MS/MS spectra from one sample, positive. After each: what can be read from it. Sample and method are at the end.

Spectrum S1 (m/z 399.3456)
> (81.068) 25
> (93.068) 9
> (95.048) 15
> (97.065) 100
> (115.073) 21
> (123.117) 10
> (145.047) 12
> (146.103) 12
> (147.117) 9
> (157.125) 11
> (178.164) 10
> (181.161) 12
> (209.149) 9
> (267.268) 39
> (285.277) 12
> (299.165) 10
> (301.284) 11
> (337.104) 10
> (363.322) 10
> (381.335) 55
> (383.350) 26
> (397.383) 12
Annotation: Ion formula C24H47O4+; adduct and structure open. Likely class: Fatty Acyls. (p = 0.98). RT = 7.8 min.
Fragment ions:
381.335 C24H45O3+
285.277 C18H37O2+
267.268 C18H35O+
147.117 C11H15+
123.117 C9H15+
97.065 C6H9O+
95.048 C6H7O+

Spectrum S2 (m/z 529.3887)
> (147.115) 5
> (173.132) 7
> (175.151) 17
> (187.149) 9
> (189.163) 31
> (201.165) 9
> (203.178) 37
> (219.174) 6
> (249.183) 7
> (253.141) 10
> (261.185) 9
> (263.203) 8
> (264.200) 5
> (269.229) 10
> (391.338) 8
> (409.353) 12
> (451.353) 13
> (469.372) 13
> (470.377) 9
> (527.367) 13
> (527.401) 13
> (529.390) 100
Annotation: Ion C33H53O5+, likely [M+H]+ of C33H52O5; structure open. (p = 0.92). RT = 8.1 min.
Fragment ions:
529.390 C33H53O5+ (precursor)
451.353 C31H47O2+
261.185 C17H25O2+
253.141 C14H21O4+
249.183 C16H25O2+
219.174 C15H23O+
203.178 C15H23+
201.165 C15H21+
189.163 C14H21+
187.149 C14H19+
173.132 C13H17+

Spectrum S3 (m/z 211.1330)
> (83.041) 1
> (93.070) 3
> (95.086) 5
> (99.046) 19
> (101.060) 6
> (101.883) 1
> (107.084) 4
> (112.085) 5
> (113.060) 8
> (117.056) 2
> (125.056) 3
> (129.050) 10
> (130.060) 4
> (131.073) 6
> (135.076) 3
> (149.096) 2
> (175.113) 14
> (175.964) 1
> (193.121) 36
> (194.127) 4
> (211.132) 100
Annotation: Ion C12H19O3+, likely [M+H]+ of C12H18O3; structure open. (p = 0.94). RT = 8.4 min.
Fragment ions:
211.132 C12H19O3+ (precursor)
193.121 C12H17O2+
175.113 C12H15O+
149.096 C10H13O+
117.056 C5H9O3+
113.060 C6H9O2+
107.084 C8H11+
101.060 C5H9O2+
95.086 C7H11+
93.070 C7H9+

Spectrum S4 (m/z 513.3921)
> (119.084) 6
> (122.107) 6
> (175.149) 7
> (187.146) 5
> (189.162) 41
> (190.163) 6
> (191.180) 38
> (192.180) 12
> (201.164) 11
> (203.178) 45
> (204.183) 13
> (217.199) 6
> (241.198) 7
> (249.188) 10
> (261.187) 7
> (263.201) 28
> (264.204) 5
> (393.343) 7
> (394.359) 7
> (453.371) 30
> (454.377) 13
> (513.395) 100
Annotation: Ion formula C33H53O4+; adduct and structure open. (p = 1.00). RT = 9.0 min.
Fragment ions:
513.395 C33H53O4+ (precursor)
453.371 C31H49O2+
263.201 C17H27O2+
203.178 C15H23+
201.164 C15H21+
191.180 C14H23+
189.162 C14H21+
175.149 C13H19+

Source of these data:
Acquired on: maXis
Run type: blank
Project: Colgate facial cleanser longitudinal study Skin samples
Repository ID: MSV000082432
